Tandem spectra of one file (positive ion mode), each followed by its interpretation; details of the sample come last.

{"spectrum": "S1", "pepmass": 362.1160, "chargeState": "1+", "MZ": [362.1171, 298.1545, 150.0916, 149.0713, 195.0205, 345.0082, 168.1023, 120.0813, 214.0539, 301.0247], "h": [100, 15, 12, 7, 6, 5, 5, 5, 4, 3], "ion": ["precursor", "C17H20N3O2+ loss of O2S", "C9H12NO+", "C8H9N2O+", "", "", "C9H14NO2+", "C8H10N+", "C9H12NO3S+", ""]}
Best structure, with high confidence: Omeprazole sulfone, COc1ccc2nc(S(=O)(=O)Cc3ncc(C)c(OC)c3C)[nH]c2c1 (C17H19N3O4S, [M+H]+). Class: Benzimidazoles. Confidence 0.91. RT 28 s.
Possible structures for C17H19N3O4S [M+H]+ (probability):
Omeprazole sulfone, COc1ccc2nc(S(=O)(=O)Cc3ncc(C)c(OC)c3C)[nH]c2c1: 0.91
other: 0.09

{"spectrum": "S2", "pepmass": 404.2065, "chargeState": "1+", "MZ": [387.1793, 105.0709, 121.0652, 404.2067, 267.1223, 147.0655, 129.0550, 369.1696, 93.0708, 281.1010], "h": [100, 55, 41, 35, 25, 10, 7, 6, 6, 5], "ion": ["C22H27O6+ loss of NH3", "", "C8H9O+", "precursor", "C14H19O5+", "C6H11O4+", "C6H9O3+", "C22H25O5+ loss of H2O + NH3", "C7H9+", "C14H17O6+"]}
Ion C22H30NO6+, likely [M+NH4]+ of C22H26O6; structure open. Confidence 0.99. RT 28 s.
Possible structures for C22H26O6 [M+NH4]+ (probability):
Cc1ccc(C2OC3COC(c4ccc(C)cc4)OC3C(C(O)CO)O2)cc1: 0.47
Cc1cccc(C2OC3COC(c4cccc(C)c4)OC3C(C(O)CO)O2)c1: 0.06
Cc1ccccc1C1OC2COC(c3ccccc3C)OC2C(C(O)CO)O1: 0.05
Cc1ccc(C2OCC(C3OC(c4ccc(C)cc4)OC3C(O)CO)O2)cc1: 0.04
other: 0.38

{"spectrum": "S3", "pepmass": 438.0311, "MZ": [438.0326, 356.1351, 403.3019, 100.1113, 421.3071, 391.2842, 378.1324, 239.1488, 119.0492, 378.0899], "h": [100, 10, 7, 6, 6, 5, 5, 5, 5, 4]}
No annotation. RT 28 s.

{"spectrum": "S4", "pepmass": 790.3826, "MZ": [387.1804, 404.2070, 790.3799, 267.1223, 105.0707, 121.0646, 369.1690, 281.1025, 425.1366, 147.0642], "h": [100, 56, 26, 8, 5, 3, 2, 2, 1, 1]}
No annotation. RT 34 s.

{"spectrum": "S5", "pepmass": 228.1957, "chargeState": "1+", "MZ": [228.1963, 175.1479, 193.1589, 95.0868, 211.1702, 109.1021, 67.0565, 81.0714, 55.0574, 133.1023], "h": [100, 37, 27, 22, 20, 15, 13, 11, 8, 7], "ion": ["precursor", "C13H19+ loss of 2 H2O + NH3", "C13H21O+ loss of H2O + NH3", "", "C13H23O2+ loss of NH3", "C8H13+", "", "", "", ""]}
Composition C13H26NO2+; not identified further. Class: Fatty Acyls. Confidence 1.00. RT 35 s.

{"spectrum": "S6", "pepmass": 286.1434, "chargeState": "1+", "MZ": [286.1439, 201.0546, 115.0547, 135.0442, 143.0487, 171.0442, 173.0603, 159.0432, 151.0997, 112.0757], "h": [100, 78, 17, 15, 13, 12, 5, 3, 2, 1], "ion": ["precursor", "C12H9O3+ loss of C5H11N", "C9H7+", "C8H7O2+", "C10H7O+", "C11H7O2+", "C11H9O2+", "C10H7O2+", "", ""]}
[M+H]+, C17H19NO3, O=C(C=CC=Cc1ccc2c(c1)OCO2)N1CCCCC1, Piperine [level 2] No standard was run, so an isomer is possible. Compound class: Alkaloids and derivatives. RT 35 s.

{"spectrum": "S7", "pepmass": 410.3240, "chargeState": "1+", "MZ": [357.2787, 410.3276, 375.2913, 339.2728, 393.3032, 321.2601, 215.1814, 275.2010, 247.1704, 221.1515], "h": [100, 33, 11, 7, 3, 3, 3, 3, 3, 3], "ion": ["C24H37O2+ loss of 2 H2O + NH3", "precursor", "C24H39O3+ loss of H2O + NH3", "", "", "", "", "", "", ""]}
[M+NH4]+ of C24H40O4: ChenoDeoxyCholic acid, CC(CCC(=O)O)C1CCC2C3C(O)CC4CC(O)CCC4(C)C3CCC12C, or an isomer much like it. Class: Steroids and steroid derivatives. Confidence 0.96. RT 38 s.
Possible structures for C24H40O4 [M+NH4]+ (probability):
Deoxycholic acid, CC(CCC(=O)O)C1CCC2C3CCC4CC(O)CCC4(C)C3CC(O)C12C: 0.30
ChenoDeoxyCholic acid, CC(CCC(=O)O)C1CCC2C3C(O)CC4CC(O)CCC4(C)C3CCC12C: 0.11
Hyodeoxycholic acid, CC(CCC(=O)O)C1CCC2C3CC(O)C4CC(O)CCC4(C)C3CCC12C: 0.09
11beta,12beta-Dihydroxy-5beta-cholan-24-oic Acid, CC(CCC(=O)O)C1CCC2C3CCC4CCCCC4(C)C3C(O)C(O)C12C: 0.05
CC(CCC(=O)O)C1CCC2C3CCC4CC(O)CCC4(C)C3C(O)CC12C: 0.05
other: 0.40

{"spectrum": "S8", "pepmass": 294.2064, "chargeState": "1+", "MZ": [221.1166, 294.2055, 161.0951, 203.1061, 277.1791, 165.0532, 179.1063, 175.1098, 57.0719, 137.0585], "h": [100, 42, 39, 31, 22, 15, 12, 9, 3, 3], "ion": ["C13H17O3+ loss of C4H11N", "precursor", "C11H13O+", "", "C17H25O3+ loss of NH3", "", "C11H15O2+", "", "", ""]}
Composition C17H28NO3+; not identified further. Class: Benzene and substituted derivatives. Confidence 1.00. RT 53 s.

{"spectrum": "S9", "pepmass": 330.1696, "chargeState": "1+", "MZ": [149.0233, 313.1434, 91.0553, 205.0858, 239.0702, 330.1708, 121.0283, 289.1555, 65.0407], "h": [100, 65, 63, 34, 5, 3, 2, 2, 2], "ion": ["C8H5O3+", "C19H21O4+ loss of NH3", "", "C12H13O3+", "", "precursor", "", "", ""]}
[M+NH4]+ of C19H20O4: Benzyl butyl phthalate, CCCCOC(=O)c1ccccc1C(=O)OCc1ccccc1, or an isomer much like it. Class: Benzene and substituted derivatives. Confidence 0.99. RT 62 s.
Possible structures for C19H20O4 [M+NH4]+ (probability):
Benzyl butyl phthalate, CCCCOC(=O)c1ccccc1C(=O)OCc1ccccc1: 0.99
other: 0.01

{"spectrum": "S10", "pepmass": 267.1720, "chargeState": "1+", "MZ": [98.9849, 267.1724, 155.0467, 211.1093, 80.9744, 57.0729], "h": [100, 27, 20, 18, 5, 1], "ion": ["H4O4P+", "precursor", "C4H12O4P+", "C8H20O4P+ loss of C4H8", "H2O3P+", ""]}
Best structure, with high confidence: Tributyl phosphate, CCCCOP(=O)(OCCCC)OCCCC (C12H27O4P, [M+H]+). Class: Organic phosphoric acids and derivatives. Confidence 0.92. RT 63 s.
Possible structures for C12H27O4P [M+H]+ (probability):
Tributyl phosphate, CCCCOP(=O)(OCCCC)OCCCC: 0.92
other: 0.08

{"spectrum": "S11", "pepmass": 568.3383, "chargeState": "1+", "MZ": [568.3381, 184.0725, 256.2987, 550.3271, 104.1072, 124.9995, 86.0973], "h": [100, 22, 12, 7, 2, 1, 1], "ion": ["precursor", "C5H15NO4P+", "C17H38N+", "C30H49NO6P+ loss of H2O", "C5H14NO+", "C2H6O4P+", ""]}
[M+H]+ of LPC 22:6, C30H50NO7P (rule-based lipid annotation). The chain is known only by its carbons and double bonds. RT 68 s.

{"spectrum": "S12", "pepmass": 544.3389, "chargeState": "1+", "MZ": [544.3384, 184.0730, 526.3287, 104.1075, 124.9994, 86.0973, 542.6065, 258.1098, 166.0621, 485.2546], "h": [100, 38, 14, 6, 2, 1, 1, 1, 1, 1], "ion": ["precursor", "C5H15NO4P+", "C28H49NO6P+ loss of H2O", "C5H14NO+", "C2H6O4P+", "", "", "", "", ""]}
Fragments are those of a lysophosphatidylcholine. Mass fits LPC 20:4, C28H50NO7P, as [M+H]+. The chain is known only by its carbons and double bonds. RT 73 s.

{"spectrum": "S13", "pepmass": 526.2912, "chargeState": "1+", "MZ": [526.2927, 385.2737, 508.2818, 467.2716, 354.2762, 311.2364, 509.3766, 491.3738, 293.2260, 62.0617], "h": [100, 38, 12, 4, 2, 1, 1, 1, 1, 1], "ion": ["precursor", "C25H37O3+", "C27H43NO6P+ loss of H2O", "", "", "", "", "", "", ""]}
Lipid: LPE 22:6 (C27H44NO7P, [M+H]+). Double-bond position and branching are not determined. RT 75 s.

{"spectrum": "S14", "pepmass": 520.3395, "chargeState": "1+", "MZ": [520.3382, 184.0729, 502.3288, 104.1082, 125.0003, 337.2742, 86.0984, 518.6832, 258.1102, 443.2556], "h": [100, 52, 48, 16, 6, 5, 4, 4, 3, 3], "ion": ["precursor", "C5H15NO4P+", "C26H49NO6P+ loss of H2O", "", "C2H6O4P+", "C21H37O3+", "", "", "C8H21NO6P+", "C23H40O6P+ loss of C3H11NO"]}
[M+H]+ of LPC 18:2, C26H50NO7P (rule-based lipid annotation). RT 79 s.

{"spectrum": "S15", "pepmass": 469.3880, "chargeState": "1+", "MZ": [469.3904, 433.3688, 415.3568, 291.2318, 451.3792, 367.3585, 397.3472, 349.3486, 349.1661, 405.3711], "h": [100, 72, 60, 12, 12, 11, 10, 6, 4, 3], "ion": ["precursor", "C28H49O3+ loss of 2 H2O", "C28H47O2+ loss of 3 H2O", "", "C28H51O4+ loss of H2O", "C24H47O2+", "C28H45O+ loss of H8O4", "C24H45O+", "", "C27H49O2+ loss of CH2O2 + H2O"]}
Ion C28H53O5+, likely [M+H]+ of C28H52O5; structure open. Confidence 0.87. RT 89 s.

{"spectrum": "S16", "pepmass": 496.3393, "chargeState": "1+", "MZ": [496.3400, 478.3302, 184.0733, 104.1081, 313.2749, 125.0004, 86.0983, 258.1111, 419.2570, 494.7630], "h": [100, 68, 68, 21, 13, 10, 6, 5, 5, 5], "ion": ["precursor", "C24H49NO6P+ loss of H2O", "C5H15NO4P+", "", "C19H37O3+", "C2H6O4P+", "", "", "C21H40O6P+ loss of C3H11NO", ""]}
Lipid: LPC 16:0 (C24H50NO7P, [M+H]+). RT 94 s.

{"spectrum": "S17", "pepmass": 454.2912, "chargeState": "1+", "MZ": [454.2918, 313.2733, 436.2823, 393.2395, 282.2789, 100.1131, 293.1786, 419.3502, 391.3513, 239.2377], "h": [100, 65, 24, 7, 6, 1, 1, 1, 1, 1], "ion": ["precursor", "C19H37O3+", "C21H43NO6P+ loss of H2O", "C19H38O6P+ loss of C2H7NO", "C18H36NO+", "", "", "", "", ""]}
[M+H]+ of LPE 16:0, C21H44NO7P (rule-based lipid annotation). The spectrum gives chain length, not branching or attachment site. RT 99 s.

{"spectrum": "S18", "pepmass": 504.3061, "chargeState": "1+", "MZ": [504.3135, 363.2902, 486.3000, 100.1118, 445.2827, 102.1283, 445.2686, 443.2502, 289.2581, 332.2981], "h": [100, 25, 12, 2, 2, 2, 2, 2, 2, 1], "ion": ["precursor", "C23H39O3+", "C25H45NO6P+ loss of H2O", "C6H14N+", "", "C6H16N+", "C23H42O6P+ loss of C2H5NO", "", "", ""]}
Lipid: LPE 20:3 (C25H46NO7P, [M+H]+). RT 99 s.

{"spectrum": "S19", "pepmass": 466.3872, "chargeState": "1+", "MZ": [431.3499, 413.3429, 449.3600, 466.3880, 389.3418, 403.3585, 395.3407, 100.1146, 224.1715, 279.2334], "h": [100, 98, 96, 93, 37, 23, 13, 11, 9, 9], "ion": ["C28H47O3+ loss of H2O + NH3", "C28H45O2+ loss of 2 H2O + NH3", "C28H49O4+ loss of NH3", "precursor", "C26H45O2+ loss of C2H7NO2", "C27H47O2+ loss of CH5NO2", "", "", "", "C18H31O2+"]}
Composition C28H52NO4+; not identified further. Confidence 1.00. RT 104 s.

{"spectrum": "S20", "pepmass": 522.3553, "chargeState": "1+", "MZ": [522.3540, 184.0731, 504.3452, 104.1080, 339.2897, 124.9999, 86.0984, 258.1101, 520.6936, 445.2711], "h": [100, 48, 40, 15, 6, 5, 3, 3, 3, 3], "ion": ["precursor", "C5H15NO4P+", "C26H51NO6P+ loss of H2O", "", "C21H39O3+", "C2H6O4P+", "", "C8H21NO6P+", "", "C23H42O6P+ loss of C3H11NO"]}
lysophosphatidylcholine; LPC 18:1; C26H52NO7P; [M+H]+. The chain is known only by its carbons and double bonds. RT 104 s.

{"spectrum": "S21", "pepmass": 536.3707, "chargeState": "1+", "MZ": [536.3718, 519.4043, 184.0727, 501.3946, 279.2302, 518.3648, 465.3713, 347.2927, 280.2308, 281.0504], "h": [100, 22, 15, 15, 5, 5, 4, 4, 3, 3], "ion": ["precursor", "", "C5H15NO4P+", "", "C18H31O2+", "", "C25H54O5P+ loss of C2HNO2", "", "", ""]}
Level 3: LPC 19:1 | C27H54NO7P | [M+H]+. Double-bond position and branching are not determined. RT 130 s.

{"spectrum": "S22", "pepmass": 610.5040, "chargeState": "1+", "MZ": [575.4664, 593.4742, 610.5009, 557.4537, 279.2317, 403.3540, 277.2135, 184.0728, 539.4431, 295.2251], "h": [100, 89, 54, 42, 38, 22, 12, 10, 10, 10], "ion": ["C36H63O5+ loss of H2O + NH3", "C36H65O6+ loss of NH3", "precursor", "C36H61O4+ loss of 2 H2O + NH3", "C18H31O2+", "", "", "", "C36H59O3+ loss of H9NO3", "C18H31O3+"]}
Ion C36H68NO6+, likely [M+NH4]+ of C36H64O6; structure open. Confidence 0.98. RT 136 s.

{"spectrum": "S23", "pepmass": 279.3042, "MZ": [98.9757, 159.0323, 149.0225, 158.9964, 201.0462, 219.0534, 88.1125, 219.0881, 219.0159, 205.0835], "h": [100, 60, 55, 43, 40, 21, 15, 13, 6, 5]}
No annotation. RT 158 s.

{"spectrum": "S24", "pepmass": 592.4937, "chargeState": "1+", "MZ": [575.4655, 557.4538, 539.4476, 403.3562, 389.3418, 521.4368, 279.2315, 461.3581, 475.3780, 171.1015], "h": [100, 96, 17, 14, 9, 7, 6, 6, 6, 3], "ion": ["C36H63O5+ loss of NH3", "C36H61O4+ loss of H2O + NH3", "C36H59O3+ loss of 2 H2O + NH3", "C27H47O2+", "C26H45O2+", "C36H57O2+ loss of H9NO3", "C18H31O2+", "", "C30H51O4+", ""]}
Ion C36H66NO5+, likely [M+NH4]+ of C36H62O5; structure open. Confidence 0.93. RT 164 s.

{"spectrum": "S25", "pepmass": 466.3294, "chargeState": "1+", "MZ": [466.3293, 294.3154, 312.3255, 448.3171, 392.2929, 431.3542, 403.3533, 423.2906, 449.3601, 155.0091], "h": [100, 26, 13, 11, 3, 2, 1, 1, 1, 1], "ion": ["precursor", "C20H40N+", "C20H42NO+", "C23H47NO5P+ loss of H2O", "C20H43NO4P+ loss of C3H6O2", "", "", "", "", ""]}
Ion C23H49NO6P+, likely [M+H]+ of C23H48NO6P; structure open. Class: Glycerophospholipids. Confidence 0.98. RT 169 s.

{"spectrum": "S26", "pepmass": 614.5347, "chargeState": "1+", "MZ": [281.2475, 317.2688, 579.4970, 614.5346, 263.2368, 597.5089, 299.2586, 245.2264, 561.4865, 179.1433], "h": [100, 74, 36, 32, 31, 31, 29, 15, 13, 3], "ion": ["C18H33O2+", "C18H37O4+", "C36H67O5+ loss of H2O + NH3", "precursor", "C18H31O+", "C36H69O6+ loss of NH3", "C18H35O3+", "C18H29+", "C36H65O4+ loss of 2 H2O + NH3", ""]}
Ion C36H72NO6+, likely [M+NH4]+ of C36H68O6; structure open. Confidence 0.91. RT 170 s.

{"spectrum": "S27", "pepmass": 610.4321, "chargeState": "1+", "MZ": [610.4317, 417.3727, 151.0746, 557.3821, 482.3774, 441.3730, 593.4065, 575.4764, 175.0747, 593.4672], "h": [100, 70, 28, 21, 9, 4, 4, 2, 2, 2], "ion": ["precursor", "C28H49O2+", "C9H11O2+", "C34H53O6+ loss of 2 H2O + NH3", "C32H50O3+•", "C30H49O2+", "C34H57O8+ loss of NH3", "", "", ""]}
Ion C34H60NO8+, likely [M+NH4]+ of C34H56O8; structure open. Class: Prenol lipids. Confidence 1.00. RT 180 s.
Possible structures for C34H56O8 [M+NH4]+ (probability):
Cc1c(OC2OC(C(=O)O)C(O)C(O)C2O)cc2c(c1C)OC(C)(CCCC(C)CCCC(C)CCCC(C)C)CC2 (in silico): 0.19
other: 0.81

{"spectrum": "S28", "pepmass": 228.1956, "chargeState": "1+", "MZ": [228.1947, 175.1476, 127.0867, 95.0863, 193.1590, 211.1699, 109.1024, 67.0570, 119.0846, 85.0400], "h": [100, 28, 24, 23, 22, 16, 12, 11, 9, 8], "ion": ["precursor", "C13H19+ loss of 2 H2O + NH3", "", "C7H11+", "C13H21O+ loss of H2O + NH3", "C13H23O2+ loss of NH3", "", "", "C9H11+", ""]}
Composition C13H26NO2+; not identified further. Class: Fatty Acyls. Confidence 1.00. RT 184 s.

{"spectrum": "S29", "pepmass": 345.3005, "chargeState": "1+", "MZ": [327.2900, 345.2998, 253.2519, 328.0814, 57.0734, 271.2626, 95.0861, 71.0864, 81.0705, 85.1043], "h": [100, 31, 20, 12, 6, 6, 6, 5, 4, 3], "ion": ["C20H39O3+ loss of H2O", "precursor", "C17H33O+ loss of C3H8O3", "", "", "C17H35O2+ loss of C3H6O2", "C7H11+", "C5H11+", "", ""]}
Composition C20H41O4+; not identified further. Class: Glycerolipids. Confidence 1.00. RT 186 s.

{"spectrum": "S30", "pepmass": 512.4182, "chargeState": "1+", "MZ": [512.4148, 327.2030, 495.3940, 100.1115, 177.1111, 89.0591, 133.0860, 461.3712, 435.3317, 239.1419], "h": [100, 35, 17, 10, 9, 6, 4, 3, 3, 3], "ion": ["precursor", "C14H31O8+", "", "", "C8H17O4+", "C4H9O2+", "C6H13O3+", "", "C23H47O7+ loss of C3H11NO", ""]}
Composition C26H58NO8+; not identified further. Class: Organooxygen compounds. Confidence 0.99. RT 187 s.

{"spectrum": "S31", "pepmass": 594.5096, "chargeState": "1+", "MZ": [559.4725, 577.4856, 594.5023, 405.3754, 541.4629, 477.3967, 523.4433, 279.2306, 419.3864, 391.3569], "h": [100, 61, 32, 17, 14, 7, 6, 6, 5, 5], "ion": ["C36H63O4+ loss of H2O + NH3", "C36H65O5+ loss of NH3", "precursor", "", "C36H61O3+ loss of 2 H2O + NH3", "", "", "C18H31O2+", "C28H51O2+", "C26H47O2+"]}
Composition C36H68NO5+; not identified further. Confidence 0.90. RT 190 s.

{"spectrum": "S32", "pepmass": 624.4470, "chargeState": "1+", "MZ": [431.3880, 624.4465, 165.0910, 607.4169, 141.0172, 429.3703, 341.1236], "h": [100, 64, 37, 17, 2, 1, 1], "ion": ["C29H51O2+", "precursor", "C10H13O2+", "C35H59O8+ loss of NH3", "", "", ""]}
Ion C35H62NO8+, likely [M+NH4]+ of C35H58O8; structure open. Class: Prenol lipids. Confidence 1.00. RT 192 s.
Possible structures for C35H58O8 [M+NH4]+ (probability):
Cc1c(C)c2c(c(C)c1OC1OC(C(=O)O)C(O)C(O)C1O)CCC(C)(CCCC(C)CCCC(C)CCCC(C)C)O2 (in silico): 0.23
other: 0.77

{"spectrum": "S33", "pepmass": 388.3420, "chargeState": "1+", "MZ": [371.3143, 129.0545, 259.1897, 147.0649, 111.0438, 241.1789, 388.3422, 101.0599, 371.2228, 71.0875], "h": [100, 51, 20, 18, 17, 15, 14, 9, 6, 3], "ion": ["C22H43O4+ loss of NH3", "C6H9O3+", "C14H27O4+", "C6H11O4+", "C6H7O2+", "", "precursor", "C5H9O2+", "", ""]}
Composition C22H46NO4+; not identified further. Class: Fatty Acyls. Confidence 1.00. RT 207 s.

{"spectrum": "S34", "pepmass": 470.4200, "chargeState": "1+", "MZ": [470.4207, 100.1123, 435.3834, 417.3723, 453.3990, 83.0866, 88.1132, 407.3865, 453.2423, 389.3783], "h": [100, 61, 29, 27, 7, 5, 2, 2, 2, 2], "ion": ["precursor", "", "C28H51O3+ loss of H2O + NH3", "C28H49O2+ loss of 2 H2O + NH3", "", "", "", "", "", ""]}
Composition C28H56NO4+; not identified further. Confidence 0.98. RT 208 s.

{"spectrum": "S35", "pepmass": 436.3418, "chargeState": "1+", "MZ": [436.3406, 391.2843, 149.0231, 167.0343, 279.1585, 261.1470, 419.3716, 113.1338, 71.0873, 419.3074], "h": [100, 59, 58, 10, 9, 3, 3, 2, 2, 1], "ion": ["precursor", "C24H39O4+ loss of C2H7N", "C8H5O3+", "C8H7O4+", "C16H23O4+", "", "", "", "", ""]}
Ion C26H46NO4+, likely [M+NH4]+ of C26H42O4; structure open. Class: Benzene and substituted derivatives. Confidence 0.94. RT 220 s.

{"spectrum": "S36", "pepmass": 576.4983, "chargeState": "1+", "MZ": [559.4716, 576.4969, 279.2328, 541.4592, 523.4468, 305.2432, 461.3639, 475.3793, 100.1125, 489.3965], "h": [100, 98, 42, 14, 5, 4, 3, 3, 2, 2], "ion": ["C36H63O4+ loss of NH3", "precursor", "C18H31O2+", "C36H61O3+ loss of H2O + NH3", "", "", "", "", "", ""]}
Ion C36H66NO4+, likely [M+NH4]+ of C36H62O4; structure open. Confidence 0.96. RT 221 s.

{"spectrum": "S37", "pepmass": 598.4312, "chargeState": "1+", "MZ": [405.3725, 598.4321, 563.5036, 545.4949, 581.5128, 545.3842, 581.4033, 527.4820, 429.3751, 471.3867], "h": [100, 63, 17, 15, 15, 14, 10, 9, 7, 3], "ion": ["C27H49O2+", "precursor", "", "", "", "C33H53O6+ loss of 2 H2O + NH3", "C33H57O8+ loss of NH3", "", "C29H49O2+", ""]}
Ion C33H60NO8+, likely [M+NH4]+ of C33H56O8; structure open. Confidence 0.92. RT 233 s.
Possible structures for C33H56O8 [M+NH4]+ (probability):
CCCCCCCCCCCCCCCCCCCCCc1cc(O)cc(OC2OC(C(=O)O)C(O)C(O)C2O)c1 (in silico): 0.21
other: 0.79

{"spectrum": "S38", "pepmass": 456.3690, "chargeState": "1+", "MZ": [439.3425, 456.3687, 351.3266, 333.3155, 315.3052, 361.3105, 379.3234, 421.3336, 395.3535, 317.3211], "h": [100, 55, 52, 40, 19, 15, 9, 8, 8, 7], "ion": ["C26H47O5+ loss of NH3", "precursor", "C23H43O2+", "C23H41O+", "C23H39+", "C24H41O2+ loss of C2H9NO3", "", "C26H45O4+ loss of H2O + NH3", "C25H47O3+ loss of CH3NO2", "C23H41+"]}
Ion C26H50NO5+, likely [M+NH4]+ of C26H46O5; structure open. Class: Fatty Acyls. Confidence 0.99. RT 238 s.
Possible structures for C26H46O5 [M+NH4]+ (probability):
CCCCCCCCCCCCCCCCCC=C1CC(CO)(COC(C)=O)OC1=O: 0.46
other: 0.54

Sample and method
Run type: pooled QC
Method: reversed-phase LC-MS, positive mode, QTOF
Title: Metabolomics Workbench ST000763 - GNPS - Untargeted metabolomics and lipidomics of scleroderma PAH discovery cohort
